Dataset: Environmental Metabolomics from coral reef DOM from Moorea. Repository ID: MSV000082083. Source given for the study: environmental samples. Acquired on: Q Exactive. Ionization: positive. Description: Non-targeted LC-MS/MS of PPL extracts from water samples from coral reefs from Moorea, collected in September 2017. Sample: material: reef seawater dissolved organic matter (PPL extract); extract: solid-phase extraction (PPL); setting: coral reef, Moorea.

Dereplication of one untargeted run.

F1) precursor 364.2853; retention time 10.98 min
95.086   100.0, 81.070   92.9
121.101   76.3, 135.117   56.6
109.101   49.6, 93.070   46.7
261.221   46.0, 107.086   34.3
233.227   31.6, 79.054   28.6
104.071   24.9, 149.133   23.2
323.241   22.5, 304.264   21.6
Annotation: C22H37NO3, [M+H]+: FA 20:3 amide of glycine or an isomer (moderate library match). The chain is known only by its carbons and double bonds. Belongs to N-acyl amide.
Fragment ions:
m/z 79.054 C6H7+
m/z 81.070 C6H9+
m/z 93.070 C7H9+
m/z 95.086 C7H11+
m/z 107.086 C8H11+
m/z 109.101 C8H13+
m/z 121.101 C9H13+
m/z 135.117 C10H15+
m/z 149.133 C11H17+

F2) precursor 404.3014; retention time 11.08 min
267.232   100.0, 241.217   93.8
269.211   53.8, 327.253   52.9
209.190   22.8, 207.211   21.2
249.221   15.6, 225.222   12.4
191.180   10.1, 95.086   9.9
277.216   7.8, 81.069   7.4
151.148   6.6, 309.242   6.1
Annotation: C21H42NO6+; most likely C21H38O6 as [M+NH4]+. No structure assigned.
Fragment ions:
m/z 81.069 C6H9+
m/z 95.086 C7H11+
m/z 151.148 C11H19+
m/z 191.180 C14H23+
m/z 207.211 C15H27+
m/z 209.190 C14H25O+
m/z 225.222 C15H29O+
m/z 241.217 C15H29O2+
m/z 267.232 C17H31O2+
m/z 269.211 C16H29O3+
m/z 277.216 C18H29O2+
m/z 309.242 C19H33O3+
m/z 327.253 C19H35O4+

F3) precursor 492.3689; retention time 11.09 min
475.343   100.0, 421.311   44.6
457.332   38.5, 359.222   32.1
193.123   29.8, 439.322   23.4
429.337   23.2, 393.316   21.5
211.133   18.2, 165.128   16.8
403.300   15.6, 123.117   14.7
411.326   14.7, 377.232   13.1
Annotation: C29H50NO5+; most likely C29H46O5 as [M+NH4]+. No structure assigned.
Fragment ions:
m/z 123.117 C9H15+
m/z 165.128 C11H17O+
m/z 193.123 C12H17O2+
m/z 211.133 C12H19O3+
m/z 377.232 C22H33O5+
m/z 393.316 C28H41O+
m/z 403.300 C29H39O+
m/z 411.326 C28H43O2+
m/z 421.311 C29H41O2+
m/z 429.337 C28H45O3+
m/z 439.322 C29H43O3+
m/z 457.332 C29H45O4+
m/z 475.343 C29H47O5+

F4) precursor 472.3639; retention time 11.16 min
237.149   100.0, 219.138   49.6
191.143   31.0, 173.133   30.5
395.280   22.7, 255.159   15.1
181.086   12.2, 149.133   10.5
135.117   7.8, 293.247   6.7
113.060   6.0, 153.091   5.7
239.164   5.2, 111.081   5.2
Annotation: Ion formula probably C26H50NO6+.
Fragment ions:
m/z 111.081 C7H11O+
m/z 113.060 C6H9O2+
m/z 135.117 C10H15+
m/z 149.133 C11H17+
m/z 153.091 C9H13O2+
m/z 173.133 C13H17+
m/z 181.086 C10H13O3+
m/z 191.143 C13H19O+
m/z 219.138 C14H19O2+
m/z 237.149 C14H21O3+
m/z 239.164 C14H23O3+
m/z 255.159 C14H23O4+
m/z 293.247 C19H33O2+
m/z 395.280 C23H39O5+

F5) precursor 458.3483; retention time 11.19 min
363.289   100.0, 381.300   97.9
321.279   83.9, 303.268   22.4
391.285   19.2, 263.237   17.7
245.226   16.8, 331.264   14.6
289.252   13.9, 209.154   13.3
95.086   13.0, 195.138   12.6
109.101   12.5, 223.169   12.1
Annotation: C25H48NO6+; most likely C25H44O6 as [M+NH4]+. No structure assigned.
Fragment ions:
m/z 95.086 C7H11+
m/z 109.101 C8H13+
m/z 195.138 C12H19O2+
m/z 209.154 C13H21O2+
m/z 223.169 C14H23O2+
m/z 245.226 C18H29+
m/z 263.237 C18H31O+
m/z 321.279 C21H37O2+
m/z 331.264 C22H35O2+
m/z 363.289 C23H39O3+
m/z 381.300 C23H41O4+
m/z 391.285 C24H39O4+

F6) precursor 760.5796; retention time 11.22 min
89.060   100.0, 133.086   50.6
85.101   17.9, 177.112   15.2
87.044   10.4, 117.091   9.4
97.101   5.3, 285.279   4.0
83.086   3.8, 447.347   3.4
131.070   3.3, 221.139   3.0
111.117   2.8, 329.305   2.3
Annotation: C38H82NO13+; most likely C38H78O13 as [M+NH4]+. No structure assigned. Class: Organooxygen compounds.
Fragment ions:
m/z 85.101 C6H13+
m/z 87.044 C4H7O2+
m/z 89.060 C4H9O2+
m/z 97.101 C7H13+
m/z 117.091 C6H13O2+
m/z 133.086 C6H13O3+
m/z 177.112 C8H17O4+
m/z 285.279 C18H37O2+
Chance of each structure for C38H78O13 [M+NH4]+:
0.30 CCCCCCCCCCCCCCOCCOCCOCCOCCOCCOCCOCCOCCOCCOCCOCCOCCO
0.70 none of these

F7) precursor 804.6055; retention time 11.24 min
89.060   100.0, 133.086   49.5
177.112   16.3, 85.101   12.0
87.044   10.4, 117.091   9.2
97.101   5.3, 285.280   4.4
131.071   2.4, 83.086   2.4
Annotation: C40H86NO14+; most likely C40H82O14 as [M+NH4]+. No structure assigned. Class: Organooxygen compounds.
Fragment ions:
m/z 85.101 C6H13+
m/z 87.044 C4H7O2+
m/z 89.060 C4H9O2+
m/z 97.101 C7H13+
m/z 117.091 C6H13O2+
m/z 133.086 C6H13O3+
m/z 177.112 C8H17O4+
m/z 285.280 C18H37O2+
Chance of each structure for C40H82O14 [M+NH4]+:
0.49 CCCCCCCCCCCCCCOCCOCCOCCOCCOCCOCCOCCOCCOCCOCCOCCOCCOCCO
0.51 none of these

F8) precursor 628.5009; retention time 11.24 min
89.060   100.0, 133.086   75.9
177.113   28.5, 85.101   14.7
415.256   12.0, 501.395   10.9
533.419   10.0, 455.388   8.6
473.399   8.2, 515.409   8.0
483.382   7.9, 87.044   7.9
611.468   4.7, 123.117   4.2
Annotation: C32H70NO10+; most likely C32H66O10 as [M+NH4]+. No structure assigned. Class: Organooxygen compounds.
Fragment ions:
m/z 85.101 C6H13+
m/z 87.044 C4H7O2+
m/z 89.060 C4H9O2+
m/z 123.117 C9H15+
m/z 133.086 C6H13O3+
m/z 177.113 C8H17O4+
Chance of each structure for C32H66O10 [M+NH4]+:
0.50 CCCCCCCCCCCCCCOCCOCCOCCOCCOCCOCCOCCOCCOCCO
0.50 none of these
